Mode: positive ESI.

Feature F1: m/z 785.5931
mass=456.1867;height=9  mass=358.2827;height=34  mass=357.2797;height=100(C24H37O2+)  mass=357.1988;height=20  mass=337.1157;height=11  mass=333.2017;height=11  mass=275.2012;height=14(C18H27O2+)  mass=228.9035;height=9  mass=208.0482;height=10  mass=196.1213;height=12  mass=195.1383;height=18(C12H19O2+)  mass=186.0438;height=11  mass=131.0867;height=16  mass=95.0858;height=10(C7H11+)
ID: The ion is C48H81O8+. Confidence 0.96. RT = 4.6 min

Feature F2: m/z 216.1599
mass=216.1591;height=93(precursor)  mass=199.1542;height=23  mass=198.1490;height=100(C11H20NO2+ (H2O lost))  mass=174.1124;height=27(C8H16NO3+ (C3H6 lost))  mass=170.0844;height=12  mass=130.1257;height=15  mass=129.0871;height=18  mass=128.0692;height=43  mass=100.0753;height=11(C5H10NO+)  mass=87.0439;height=27(C4H7O2+)  mass=86.0612;height=22  mass=85.0653;height=20(C5H9O+)  mass=83.0506;height=14  mass=82.0647;height=25(C5H8N+)
ID: The ion is C11H22NO3+. Confidence 0.96. RT = 2.8 min

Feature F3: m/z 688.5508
mass=685.6444;height=12  mass=684.6546;height=10  mass=667.6478;height=28  mass=666.6416;height=11  mass=415.3087;height=27(C26H41NO3+•)  mass=414.3008;height=100(C26H40NO3+)  mass=282.2781;height=23(C18H36NO+)  mass=215.1772;height=15  mass=201.1635;height=19(C15H21+)  mass=159.1148;height=10  mass=117.0879;height=13  mass=115.0750;height=13(C6H11O2+)  mass=99.0783;height=10  mass=87.0443;height=10(C4H7O2+)
ID: The ion is C42H74NO6+. Confidence 0.94. RT = 9.0 min

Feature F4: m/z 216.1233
mass=216.1230;height=39(precursor)  mass=175.1157;height=6  mass=174.1120;height=49(C8H16NO3+ (C2H2O lost))  mass=170.0820;height=7  mass=157.0878;height=7  mass=146.1167;height=8(C7H16NO2+ (C3H2O2 lost))  mass=142.0874;height=28  mass=129.0883;height=10  mass=128.1074;height=26(C7H14NO+ (C3H4O3 lost))  mass=128.0706;height=100(C6H10NO2+ (C4H8O2 lost))  mass=124.0764;height=6(C7H10NO+ (C3H8O3 lost))  mass=100.0756;height=9(C5H10NO+)  mass=85.0655;height=11(C5H9O+)  mass=82.0654;height=46(C5H8N+)
ID: The ion is C10H18NO4+. Confidence 0.99. RT = 2.8 min

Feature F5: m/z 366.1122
mass=207.0761;height=6(C10H11N2O3+)  mass=162.0430;height=4  mass=161.0451;height=7  mass=160.0424;height=100(C6H10NO2S+)  mass=121.0693;height=3  mass=115.0371;height=4  mass=114.0367;height=47(C5H8NS+)  mass=113.0356;height=6  mass=87.0254;height=6(C4H7S+)  mass=85.0406;height=3
ID: C16H20N3O5S+; most likely C16H19N3O5S as [M+H]+. No structure assigned. Confidence 0.95. RT = 2.8 min.
Possible structures for C16H19N3O5S [M+H]+ (probability): amoxicillin diketopiperazine, CC1(C)SC(C2NC(=O)C(c3ccc(O)cc3)NC2=O)NC1C(=O)O 18%; none of these 82%

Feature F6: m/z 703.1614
mass=409.0548;height=25  mass=408.0580;height=16  mass=407.0580;height=100  mass=391.0429;height=8  mass=389.0475;height=30  mass=285.0660;height=11  mass=267.0545;height=11  mass=249.0446;height=9  mass=215.0214;height=20(C5H11O7S+)  mass=197.0122;height=31  mass=179.0006;height=33(C5H7O5S+)  mass=160.9911;height=35(C2H6FO5S+)  mass=149.0597;height=33  mass=105.0332;height=7(C7H5O+)
ID: Precursor ion composition C29H33F2N2O14S+; no structure assigned. RT = 4.8 min

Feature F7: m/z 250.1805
mass=250.1799;height=36(precursor)  mass=234.1517;height=4  mass=232.1717;height=7  mass=206.1162;height=4  mass=163.1124;height=5(C11H15O+ (C4H9NO lost))  mass=147.1200;height=4  mass=143.0863;height=3  mass=122.0676;height=10  mass=121.0645;height=100(C8H9O+)  mass=105.0324;height=3  mass=103.0527;height=6  mass=95.0857;height=3  mass=93.0699;height=7(C7H9+)  mass=77.0382;height=4(C6H5+)
ID: The ion is C15H24NO2+. Confidence 1.00. RT = 3.0 min

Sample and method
Organism or sample type: Homo sapiens
Mass spectrometer: maXis
Recent antibiotic use: <1 week
Extract: ethanol extraction
Material: stool
Data set: CMI - UVA Fecal Metabolomics 10.11.2018
Repository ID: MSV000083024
